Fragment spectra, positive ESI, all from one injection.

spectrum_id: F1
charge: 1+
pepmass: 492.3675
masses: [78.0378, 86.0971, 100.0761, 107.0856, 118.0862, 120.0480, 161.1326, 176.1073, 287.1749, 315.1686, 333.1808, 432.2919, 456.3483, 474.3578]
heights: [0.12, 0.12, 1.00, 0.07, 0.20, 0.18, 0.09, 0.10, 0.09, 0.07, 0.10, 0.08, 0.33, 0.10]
label: [null, "C5H12N+", "C5H10NO+", "C8H11+", "C5H12NO2+", null, "C12H17+", "C11H14NO+", null, null, null, null, "C29H46NO3+", "C29H48NO4+"]
Result: Ion C29H50NO5+, likely [M+H]+ of C29H49NO5; structure open. Likely class: Steroids and steroid derivatives. (p = 0.81). RT 4.8 min.
Possible structures for C29H49NO5 [M+H]+ (probability): 5% CCOC(=O)CCNC(=O)CCC(C)C1CCC2C3C(O)CC4CC(O)CCC4(C)C3CCC12C; 5% CCC(NC(=O)CCC(C)C1CCC2C3C(O)CC4CC(O)CCC4(C)C3CCC12C)C(=O)OC; 90% other

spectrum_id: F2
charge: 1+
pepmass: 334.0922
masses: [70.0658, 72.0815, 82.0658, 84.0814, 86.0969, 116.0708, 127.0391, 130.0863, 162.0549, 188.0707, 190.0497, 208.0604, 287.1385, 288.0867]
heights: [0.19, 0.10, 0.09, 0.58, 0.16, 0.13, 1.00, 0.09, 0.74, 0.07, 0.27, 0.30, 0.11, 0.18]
label: ["C4H8N+", "C4H10N+", "C5H8N+", "C5H10N+", null, "C5H10NO2+", "C6H7O3+", null, "C9H8NO2+", "C11H10NO2+", "C10H8NO3+", "C10H10NO4+", null, "C15H14NO5+"]
Result: C16H16NO7+ fits the precursor and fragments; [M+H]+ of C16H15NO7. Structure not assigned. RT 2.3 min.

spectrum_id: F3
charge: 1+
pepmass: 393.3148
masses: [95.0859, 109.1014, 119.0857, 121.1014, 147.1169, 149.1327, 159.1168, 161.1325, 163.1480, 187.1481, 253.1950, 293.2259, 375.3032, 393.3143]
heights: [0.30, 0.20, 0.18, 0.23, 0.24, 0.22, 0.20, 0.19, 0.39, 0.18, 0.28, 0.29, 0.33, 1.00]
label: ["C7H11+", "C8H13+", "C9H11+", "C9H13+", "C11H15+", "C11H17+", "C12H15+", "C12H17+", "C12H19+", "C14H19+", "C19H25+", "C22H29+", null, "C28H41O+ (precursor)"]
Result: Ion formula C28H41O+; adduct and structure open. (p = 0.90). RT 6.1 min.

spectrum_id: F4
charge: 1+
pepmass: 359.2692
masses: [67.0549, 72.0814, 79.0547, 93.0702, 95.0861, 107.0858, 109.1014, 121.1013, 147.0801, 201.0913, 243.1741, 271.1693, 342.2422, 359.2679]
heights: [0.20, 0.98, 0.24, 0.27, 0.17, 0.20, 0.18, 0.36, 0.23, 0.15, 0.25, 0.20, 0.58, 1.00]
label: ["C5H7+", "C4H10N+", "C6H7+", "C7H9+", "C7H11+", "C8H11+", "C8H13+", "C9H13+", "C10H11O+", "C13H13O2+", "C17H23O+", "C18H23O2+", "C22H32NO2+", "C22H35N2O2+ (precursor)"]
Result: Best ion formula, uncertain: C22H35N2O2+. (p = 0.76). RT 4.3 min.

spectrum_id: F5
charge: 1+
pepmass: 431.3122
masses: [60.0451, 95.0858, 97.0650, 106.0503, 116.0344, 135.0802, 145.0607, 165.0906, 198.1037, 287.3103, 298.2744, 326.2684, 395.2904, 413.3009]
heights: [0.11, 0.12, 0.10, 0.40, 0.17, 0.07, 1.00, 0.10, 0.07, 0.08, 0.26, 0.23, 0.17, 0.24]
label: ["C2H6NO+", "C7H11+", "C6H9O+", "C3H8NO3+", "C4H6NO3+", "C9H11O+", "C5H9N2O3+", "C10H13O2+", null, null, "C18H36NO2+", "C19H36NO3+", "C22H39N2O4+", "C22H41N2O5+"]
Result: Ion C22H43N2O6+, likely [M+H]+ of C22H42N2O6; structure open. Likely class: Carboxylic acids and derivatives. (p = 0.94). RT 6.3 min.
Possible structures for C22H42N2O6 [M+H]+ (probability): 30% N-3-hydroxy-13-methyl-hexadecanoyl glycyl-serine, CC(C)CCCCCCCCCCCC(O)CC(=O)NCC(=O)NC(CO)C(=O)O; 9% CCCCCCCCCCCCCCC(O)CC(=O)NCC(=O)NC(CO)C(=O)O (in silico); 3% CCCC(C)CCCCCCCCCC(O)CC(=O)NCC(=O)NC(CO)C(=O)O; 58% other

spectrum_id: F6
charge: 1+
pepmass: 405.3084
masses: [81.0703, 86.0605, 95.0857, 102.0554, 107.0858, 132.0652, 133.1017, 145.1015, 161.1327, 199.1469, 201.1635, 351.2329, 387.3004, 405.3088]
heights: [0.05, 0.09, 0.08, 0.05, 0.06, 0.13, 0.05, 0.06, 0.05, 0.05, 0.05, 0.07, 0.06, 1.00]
label: ["C6H9+", "C4H8NO+", "C7H11+", "C4H8NO2+", "C8H11+", "C5H10NO3+", "C10H13+", "C11H13+", "C12H17+", null, "C15H21+", null, null, "C22H42N2NaO3+ (precursor)"]
Result: Ion C22H42N2NaO3+, likely [M+Na]+ of C22H42N2O3; structure open. This ion alone may not settle the call. (p = 0.92). RT 4.6 min.

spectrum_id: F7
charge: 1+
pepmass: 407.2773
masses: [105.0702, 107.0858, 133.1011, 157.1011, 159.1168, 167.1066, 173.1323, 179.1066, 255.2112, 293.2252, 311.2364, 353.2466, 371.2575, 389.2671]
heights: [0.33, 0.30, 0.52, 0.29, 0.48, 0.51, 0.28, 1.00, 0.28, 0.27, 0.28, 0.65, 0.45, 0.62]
label: ["C8H9+", "C8H11+", "C10H13+", "C12H13+", "C12H15+", "C10H15O2+", "C13H17+", "C11H15O2+", "C19H27+", null, "C22H31O+", null, "C24H35O3+", null]
Result: Ion C24H39O5+, likely [M+H]+ of C24H38O5; structure open. Likely class: Steroids and steroid derivatives. (p = 0.98). RT 3.9 min.

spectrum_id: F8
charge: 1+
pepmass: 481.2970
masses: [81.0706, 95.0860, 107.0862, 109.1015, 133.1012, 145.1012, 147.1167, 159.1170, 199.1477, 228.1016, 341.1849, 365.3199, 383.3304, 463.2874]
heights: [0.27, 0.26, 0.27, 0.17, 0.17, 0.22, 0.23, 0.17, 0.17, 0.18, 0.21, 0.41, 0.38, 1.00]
label: ["C6H9+", "C7H11+", "C8H11+", "C8H13+", "C10H13+", "C11H13+", "C11H15+", "C12H15+", "C15H19+", null, null, null, "C27H43O+", "C27H43O4S+"]
Result: Ion C27H45O5S+, likely [M+H-2H2O]+ of C27H48O7S; structure open. Likely class: Steroids and steroid derivatives. (p = 0.91). RT 5.2 min.
Possible structures for C27H48O7S [M+H-2H2O]+ (probability): 10% CC(CCCC(C)C1CCC2C3C(O)CC4CC(O)CCC4(C)C3CC(O)C12C)COS(=O)(=O)O (in silico); 90% other

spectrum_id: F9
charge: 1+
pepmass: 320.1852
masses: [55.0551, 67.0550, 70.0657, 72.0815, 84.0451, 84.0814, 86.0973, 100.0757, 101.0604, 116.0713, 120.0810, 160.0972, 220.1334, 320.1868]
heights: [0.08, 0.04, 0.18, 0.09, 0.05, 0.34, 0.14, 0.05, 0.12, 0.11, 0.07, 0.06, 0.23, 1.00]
label: ["C4H7+", "C5H7+", "C4H8N+", "C4H10N+", "C4H6NO+", "C5H10N+", "C5H12N+", "C5H10NO+", "C5H9O2+", "C5H10NO2+", "C8H10N+", "C7H14NO3+", "C13H18NO2+", "C18H26NO4+ (precursor)"]
Result: Ion formula C18H26NO4+; adduct and structure open. (p = 0.94). RT 2.5 min.

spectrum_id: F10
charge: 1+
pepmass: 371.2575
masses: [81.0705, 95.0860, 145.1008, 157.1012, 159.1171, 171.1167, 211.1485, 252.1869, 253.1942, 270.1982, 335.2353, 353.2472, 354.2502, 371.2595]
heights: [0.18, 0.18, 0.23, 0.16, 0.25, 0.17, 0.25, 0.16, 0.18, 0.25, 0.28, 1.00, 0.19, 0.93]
label: ["C6H9+", "C7H11+", "C11H13+", "C12H13+", "C12H15+", "C13H15+", "C16H19+", "C19H24+•", null, null, null, "C24H33O2+", null, "C24H35O3+ (precursor)"]
Result: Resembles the [M+H-2H2O]+ spectrum of Muricholic acid (CC(CCC(=O)O)C1CCC2C3C(O)C(O)C4CC(O)CCC4(C)C3CCC12C, m/z 373.2737); the precursor differs by -H2. (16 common, 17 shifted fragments) Ion formula C24H35O3+. The formula is firmer than the structure. RT 4.1 min.

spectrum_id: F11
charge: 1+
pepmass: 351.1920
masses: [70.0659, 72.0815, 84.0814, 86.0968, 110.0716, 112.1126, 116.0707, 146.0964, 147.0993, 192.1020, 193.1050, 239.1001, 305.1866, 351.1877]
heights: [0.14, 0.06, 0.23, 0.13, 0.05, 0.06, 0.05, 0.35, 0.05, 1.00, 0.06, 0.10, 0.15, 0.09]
label: ["C4H8N+", "C4H10N+", "C5H10N+", "C5H12N+", null, "C7H14N+", "C5H10NO2+", "C10H12N+", null, "C11H14NO2+", null, null, "C17H25N2O3+", null]
Result: Ion C18H27N2O5+, likely [M+H]+ of C18H26N2O5; structure open. Likely class: Carboxylic acids and derivatives. (p = 0.94). RT 2.7 min.
Possible structures for C18H26N2O5 [M+H]+ (probability): 7% CC(C)CC(NC(=O)C(C)NC(Cc1ccccc1)C(=O)O)C(=O)O (in silico); 6% CCC(C)C(NC(=O)C(C)NC(Cc1ccccc1)C(=O)O)C(=O)O (in silico); 87% other

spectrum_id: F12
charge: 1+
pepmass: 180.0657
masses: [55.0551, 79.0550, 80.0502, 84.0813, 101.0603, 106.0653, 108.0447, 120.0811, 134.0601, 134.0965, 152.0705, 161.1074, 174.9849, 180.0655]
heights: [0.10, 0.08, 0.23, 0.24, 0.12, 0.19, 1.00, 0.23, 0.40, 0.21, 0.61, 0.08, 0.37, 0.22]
label: ["C4H7+", "C6H7+", "C5H6N+", null, null, "C7H8N+", "C6H6NO+", null, "C8H8NO+", null, "C8H10NO2+", null, null, "C9H10NO3+ (precursor)"]
Result: Ion formula C9H10NO3+; adduct and structure open. (p = 0.99). RT 1.2 min.

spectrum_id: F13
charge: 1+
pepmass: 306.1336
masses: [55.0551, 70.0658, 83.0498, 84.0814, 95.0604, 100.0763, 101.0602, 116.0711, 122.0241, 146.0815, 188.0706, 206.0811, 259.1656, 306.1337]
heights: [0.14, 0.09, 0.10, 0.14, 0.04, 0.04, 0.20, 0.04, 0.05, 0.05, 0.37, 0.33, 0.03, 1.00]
label: ["C4H7+", "C4H8N+", "C5H7O+", "C5H10N+", null, "C5H10NO+", "C5H9O2+", "C5H10NO2+", "C6H4NO2+", "C6H12NO3+", "C11H10NO2+", "C11H12NO3+", null, "C16H20NO5+ (precursor)"]
Result: Best ion formula, uncertain: C16H20NO5+. (p = 0.70). RT 1.2 min.

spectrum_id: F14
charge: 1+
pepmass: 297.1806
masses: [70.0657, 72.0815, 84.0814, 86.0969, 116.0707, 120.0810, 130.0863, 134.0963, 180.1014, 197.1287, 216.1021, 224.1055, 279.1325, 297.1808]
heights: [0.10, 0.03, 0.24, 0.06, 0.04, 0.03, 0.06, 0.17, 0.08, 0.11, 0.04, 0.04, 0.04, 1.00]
label: ["C4H8N+", "C4H10N+", "C5H10N+", "C5H12N+", "C5H10NO2+", "C8H10N+", "C6H12NO2+", "C9H12N+", "C10H14NO2+", "C10H17N2O2+", "C13H14NO2+", "C12H16O4+•", null, "C15H25N2O4+ (precursor)"]
Result: Best ion formula, uncertain: C15H25N2O4+. This ion alone may not settle the call. (p = 0.88). RT 2.3 min.

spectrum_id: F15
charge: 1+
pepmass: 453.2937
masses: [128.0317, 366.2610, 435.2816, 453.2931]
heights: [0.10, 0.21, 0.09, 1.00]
label: ["C3H7NNaO3+", "C19H37NNaO4+", null, "C22H42N2NaO6+ (precursor)"]
Result: Ion C22H42N2NaO6+, likely [M+Na]+ of C22H42N2O6; structure open. Likely class: Carboxylic acids and derivatives. (p = 0.99). RT 6.3 min.
Possible structures for C22H42N2O6 [M+Na]+ (probability): 44% N-3-hydroxy-13-methyl-hexadecanoyl glycyl-serine, CC(C)CCCCCCCCCCCC(O)CC(=O)NCC(=O)NC(CO)C(=O)O; 5% CCCCCCCCCCCCCCC(O)CC(=O)NCC(=O)NC(CO)C(=O)O (in silico); 51% other

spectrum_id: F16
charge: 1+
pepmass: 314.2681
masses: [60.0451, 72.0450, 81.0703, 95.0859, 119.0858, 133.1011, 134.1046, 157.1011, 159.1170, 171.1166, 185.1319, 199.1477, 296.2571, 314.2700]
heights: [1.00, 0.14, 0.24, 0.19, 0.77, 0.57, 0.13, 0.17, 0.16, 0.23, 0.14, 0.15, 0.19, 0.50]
label: ["C2H6NO+", "C3H6NO+", "C6H9+", "C7H11+", "C9H11+", "C10H13+", null, "C12H13+", "C12H15+", "C13H15+", null, null, null, "C18H36NO3+ (precursor)"]
Result: Ion formula C18H36NO3+; adduct and structure open. (p = 0.99). RT 4.6 min.
Possible structures for C18H35NO3 [M+H]+ (probability): 10% 12-[5-hydroxy-6-(hydroxymethyl)piperidin-2-yl]dodecan-2-one, CC(=O)CCCCCCCCCCC1CCC(O)C(CO)N1; 7% Prosopinine, CCC(=O)CCCCCCCCCC1CCC(O)C(CO)N1; 83% other

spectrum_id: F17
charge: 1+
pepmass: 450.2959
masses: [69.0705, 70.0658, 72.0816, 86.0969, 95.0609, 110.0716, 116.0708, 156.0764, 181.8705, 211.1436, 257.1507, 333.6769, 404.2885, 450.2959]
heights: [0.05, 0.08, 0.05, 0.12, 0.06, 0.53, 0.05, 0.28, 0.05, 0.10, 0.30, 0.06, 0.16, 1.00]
label: ["C5H9+", "C4H8N+", "C4H10N+", "C5H12N+", "C5H7N2+", "C5H8N3+", "C5H10NO2+", "C6H10N3O2+", null, "C11H19N2O2+", "C12H21N2O4+", null, null, "C24H40N3O5+ (precursor)"]
Result: Ion C24H40N3O5+, likely [M+H]+ of C24H39N3O5; structure open. Likely class: Carboxylic acids and derivatives. (p = 0.80). RT 3.9 min.

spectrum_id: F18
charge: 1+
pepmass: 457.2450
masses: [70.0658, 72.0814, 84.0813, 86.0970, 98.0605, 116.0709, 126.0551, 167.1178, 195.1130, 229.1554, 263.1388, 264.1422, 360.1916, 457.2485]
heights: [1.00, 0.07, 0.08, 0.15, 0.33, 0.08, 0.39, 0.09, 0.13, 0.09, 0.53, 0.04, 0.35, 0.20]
label: ["C4H8N+", "C4H10N+", "C5H10N+", "C5H12N+", "C5H8NO+", "C5H10NO2+", "C6H8NO2+", "C9H15N2O+", "C10H15N2O2+", "C11H21N2O3+", "C14H19N2O3+", null, "C19H26N3O4+", "C24H33N4O5+ (precursor)"]
Result: Ion C24H33N4O5+, likely [M+H]+ of C24H32N4O5; structure open. Likely class: Polypeptides. (p = 0.99). RT 2.7 min.
Possible structures for C24H32N4O5 [M+H]+ (probability): 22% O=C(O)C(Cc1ccccc1)NC(=O)C1CCCN1C(=O)C1CCCN1C(=O)C1CCCN1 (in silico); 78% other

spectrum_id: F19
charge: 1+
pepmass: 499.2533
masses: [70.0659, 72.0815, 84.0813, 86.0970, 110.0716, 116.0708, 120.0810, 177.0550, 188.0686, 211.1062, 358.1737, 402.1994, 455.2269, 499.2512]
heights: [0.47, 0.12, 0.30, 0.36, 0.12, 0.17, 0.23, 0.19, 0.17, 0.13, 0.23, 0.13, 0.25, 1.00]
label: ["C4H8N+", "C4H10N+", "C5H10N+", "C5H12N+", "C5H8N3+", "C5H10NO2+", "C8H10N+", "C10H9O3+", "C9H11NNaO2+", "C8H16N2NaO3+", "C17H25N3NaO4+", "C19H29N3NaO5+", "C22H32N4NaO5+", "C24H36N4NaO6+ (precursor)"]
Result: Ion C24H36N4NaO6+, likely [M+Na]+ of C24H36N4O6; structure open. (p = 0.92). RT 3.1 min.
Possible structures for C24H36N4O6 [M+Na]+ (probability): 10% CCC(C)C(N)C(=O)NC(C(=O)NC(Cc1ccccc1)C(=O)N1CCCC1C(=O)O)C(C)O (in silico); 4% CCC(C)C(NC(=O)C(N)C(C)O)C(=O)NC(Cc1ccccc1)C(=O)N1CCCC1C(=O)O (in silico); 86% other

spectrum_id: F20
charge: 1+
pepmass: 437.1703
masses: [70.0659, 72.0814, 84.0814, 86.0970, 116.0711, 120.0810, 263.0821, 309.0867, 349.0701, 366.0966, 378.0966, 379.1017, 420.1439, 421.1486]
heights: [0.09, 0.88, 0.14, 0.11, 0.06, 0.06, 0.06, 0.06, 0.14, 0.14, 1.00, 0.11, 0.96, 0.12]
label: ["C4H8N+", "C4H10N+", "C5H10N+", "C5H12N+", "C5H10NO2+", "C8H10N+", "C16H11N2O2+", "C17H13N2O4+", "C20H13O6+", "C20H16NO6+", "C21H16NO6+", null, "C24H22NO6+", null]
Result: Best ion formula, uncertain: C24H25N2O6+. (p = 0.82). RT 3.4 min.

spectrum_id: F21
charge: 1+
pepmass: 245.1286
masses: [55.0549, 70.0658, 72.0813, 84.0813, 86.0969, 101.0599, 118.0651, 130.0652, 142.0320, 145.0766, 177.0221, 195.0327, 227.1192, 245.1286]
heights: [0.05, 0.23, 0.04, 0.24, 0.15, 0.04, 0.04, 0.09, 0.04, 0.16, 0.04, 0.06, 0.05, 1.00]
label: ["C4H7+", "C4H8N+", "C4H10N+", "C5H10N+", "C5H12N+", "C5H9O2+", "C8H8N+", "C9H8N+", null, "C9H9N2+", null, null, null, "C14H17N2O2+ (precursor)"]
Result: Best ion formula, uncertain: C14H17N2O2+. (p = 0.81). RT 2.5 min.

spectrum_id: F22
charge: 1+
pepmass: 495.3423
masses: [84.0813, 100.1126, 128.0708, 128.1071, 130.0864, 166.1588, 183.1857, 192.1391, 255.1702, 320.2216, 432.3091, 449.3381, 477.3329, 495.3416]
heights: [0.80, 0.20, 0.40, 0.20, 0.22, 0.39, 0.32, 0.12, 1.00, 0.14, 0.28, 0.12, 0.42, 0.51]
label: ["C5H10N+", "C6H14N+", "C6H10NO2+", "C7H14NO+", "C6H12NO2+", "C11H20N+", "C11H23N2+", "C12H18NO+", "C13H23N2O3+", "C19H30NO3+", null, "C26H45N2O4+", "C27H45N2O5+", "C27H47N2O6+ (precursor)"]
Result: Ion formula C27H47N2O6+; adduct and structure open. Likely class: Carboxylic acids and derivatives. (p = 0.93). RT 5.1 min.

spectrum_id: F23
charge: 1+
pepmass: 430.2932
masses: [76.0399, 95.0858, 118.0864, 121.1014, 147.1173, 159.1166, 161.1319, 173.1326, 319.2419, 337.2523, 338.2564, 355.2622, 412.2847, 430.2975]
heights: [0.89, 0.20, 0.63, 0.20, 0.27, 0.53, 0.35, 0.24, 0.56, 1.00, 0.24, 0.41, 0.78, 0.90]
label: ["C2H6NO2+", "C7H11+", "C5H12NO2+", "C9H13+", "C11H15+", "C12H15+", "C12H17+", "C13H17+", "C24H31+", "C24H33O+", null, null, "C26H38NO3+", "C26H40NO4+ (precursor)"]
Result: Ion formula C26H40NO4+; adduct and structure open. Likely class: Steroids and steroid derivatives. (p = 1.00). RT 4.1 min.

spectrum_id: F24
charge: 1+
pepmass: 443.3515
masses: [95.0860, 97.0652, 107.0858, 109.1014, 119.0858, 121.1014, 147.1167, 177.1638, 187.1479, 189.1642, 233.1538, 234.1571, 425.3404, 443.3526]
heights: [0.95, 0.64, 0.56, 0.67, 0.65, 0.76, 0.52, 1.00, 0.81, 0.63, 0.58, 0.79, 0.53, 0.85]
label: ["C7H11+", null, "C8H11+", "C8H13+", "C9H11+", "C9H13+", "C11H15+", "C13H21+", "C14H19+", "C14H21+", "C15H21O2+", null, "C29H45O2+", "C29H47O3+ (precursor)"]
Result: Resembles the [M+H]+ spectrum of Betulonic acid (C=C(C)C1CCC2(C(=O)O)CCC3(C)C(CCC4C5(C)CCC(=O)C(C)(C)C5CCC43C)C12, m/z 455.3520); the precursor differs by -C. (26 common, 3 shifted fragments) So [M+H]+ of C29H46O3. Treat the relationship as a lead only. RT 5.8 min.

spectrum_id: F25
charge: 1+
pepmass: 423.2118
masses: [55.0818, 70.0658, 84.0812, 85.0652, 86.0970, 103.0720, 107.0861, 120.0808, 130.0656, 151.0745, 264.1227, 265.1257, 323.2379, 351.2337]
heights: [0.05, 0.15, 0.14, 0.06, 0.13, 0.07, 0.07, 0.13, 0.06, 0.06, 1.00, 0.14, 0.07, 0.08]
label: [null, "C4H8N+", "C5H10N+", "C5H9O+", "C5H12N+", null, "C8H11+", "C8H10N+", "C9H8N+", null, "C14H18NO4+", null, null, null]
Result: Ion C21H31N2O7+, likely [M+H]+ of C21H30N2O7; structure open. Likely class: Carboxylic acids and derivatives. (p = 0.92). RT 3.8 min.
Possible structures for C21H30N2O7 [M+H]+ (probability): 10% CC(C)CC(NC(=O)C(Cc1ccccc1)NC(CCCC(=O)O)C(=O)O)C(=O)O (in silico); 4% CCC(C)C(NC(=O)C(Cc1ccccc1)NC(CCCC(=O)O)C(=O)O)C(=O)O (in silico); 86% other

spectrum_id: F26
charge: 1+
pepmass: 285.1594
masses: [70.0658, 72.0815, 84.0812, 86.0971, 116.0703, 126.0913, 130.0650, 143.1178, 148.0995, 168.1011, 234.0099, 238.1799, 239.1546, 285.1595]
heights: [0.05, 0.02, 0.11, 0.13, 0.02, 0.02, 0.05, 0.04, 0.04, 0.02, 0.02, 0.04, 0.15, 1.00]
label: ["C4H8N+", "C4H10N+", "C5H10N+", "C5H12N+", "C5H10NO2+", "C7H12NO+", "C9H8N+", "C7H15N2O+", "C9H12N2+•", null, null, null, "C16H19N2+", "C17H21N2O2+ (precursor)"]
Result: Ion formula C17H21N2O2+; adduct and structure open. (p = 0.99). RT 3.0 min.
Possible structures for C17H20N2O2 [M+H]+ (probability): 24% 3-phenyl-2-(3-pyridin-3-ylpropylamino)propanoic acid, O=C(O)C(Cc1ccccc1)NCCCc1cccnc1; 76% other

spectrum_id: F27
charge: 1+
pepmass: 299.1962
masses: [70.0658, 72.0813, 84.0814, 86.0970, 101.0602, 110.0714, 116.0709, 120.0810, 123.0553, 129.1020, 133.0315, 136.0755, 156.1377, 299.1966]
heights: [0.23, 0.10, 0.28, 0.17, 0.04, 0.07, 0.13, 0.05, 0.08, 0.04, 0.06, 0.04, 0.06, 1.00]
label: ["C4H8N+", "C4H10N+", "C5H10N+", "C5H12N+", "C5H9O2+", null, "C5H10NO2+", "C8H10N+", "C6H7N2O+", "C6H13N2O+", null, "C8H10NO+", "C9H18NO+", "C15H27N2O4+ (precursor)"]
Result: Best ion formula, uncertain: C15H27N2O4+. (p = 0.68). RT 2.2 min.

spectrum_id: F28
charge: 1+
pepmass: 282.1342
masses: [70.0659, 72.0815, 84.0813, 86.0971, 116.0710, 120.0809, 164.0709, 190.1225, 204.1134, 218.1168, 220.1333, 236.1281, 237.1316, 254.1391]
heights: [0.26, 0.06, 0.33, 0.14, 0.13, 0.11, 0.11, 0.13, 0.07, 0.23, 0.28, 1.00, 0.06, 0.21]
label: ["C4H8N+", "C4H10N+", "C5H10N+", "C5H12N+", "C5H10NO2+", "C8H10N+", "C9H10NO2+", "C12H16NO+", null, null, "C13H18NO2+", "C13H18NO3+", null, "C13H20NO4+"]
Result: Ion C14H20NO5+, likely [M+H]+ of C14H19NO5; structure open. Likely class: Carboxylic acids and derivatives. (p = 0.96). RT 2.4 min.

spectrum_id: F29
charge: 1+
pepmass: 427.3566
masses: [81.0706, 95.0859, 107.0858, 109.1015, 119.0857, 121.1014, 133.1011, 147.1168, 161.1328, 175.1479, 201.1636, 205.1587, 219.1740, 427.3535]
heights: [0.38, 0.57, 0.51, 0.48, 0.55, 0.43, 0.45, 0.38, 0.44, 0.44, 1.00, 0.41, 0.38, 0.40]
label: ["C6H9+", "C7H11+", "C8H11+", "C8H13+", "C9H11+", "C9H13+", "C10H13+", "C11H15+", "C12H17+", "C13H19+", "C15H21+", "C14H21O+", "C15H23O+", "C29H47O2+ (precursor)"]
Result: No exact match. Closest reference: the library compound, CC(=CCCC(C)C1CCC2(C)C3=CCC4C(C)(C)C(=O)CCC4(C)C3CCC12C)C(=O)O ([M+H]+ 455.3520), shifted by -27.9949 (-CO). (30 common, 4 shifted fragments) Likely C29H46O2, observed as [M+H]+. The link is tentative. RT 6.4 min.

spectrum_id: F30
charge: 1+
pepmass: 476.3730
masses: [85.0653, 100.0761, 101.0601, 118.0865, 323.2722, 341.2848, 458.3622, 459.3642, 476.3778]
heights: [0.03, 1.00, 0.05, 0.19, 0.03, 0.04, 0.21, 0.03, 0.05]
label: [null, "C5H10NO+", "C5H9O2+", "C5H12NO2+", null, null, "C29H48NO3+", null, "C29H50NO4+ (precursor)"]
Result: Ion formula C29H50NO4+; adduct and structure open. Likely class: Steroids and steroid derivatives. (p = 1.00). RT 6.1 min.

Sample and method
Source: Rattus norvegicus
MS platform: Q Exactive
Preparation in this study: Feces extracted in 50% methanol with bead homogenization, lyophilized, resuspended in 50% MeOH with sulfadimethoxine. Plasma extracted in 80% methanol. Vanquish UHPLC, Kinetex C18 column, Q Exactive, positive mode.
Latitude and longitude as deposited: 42.06 N, 87.67 W
Strain: Sprague Dawley
Extract: methanol-water methanol-water (1:1)
Time: time point 1
Treatment: control diet
Material: feces
Method: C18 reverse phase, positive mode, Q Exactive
Study: ONR Primary - Stool and Plasma
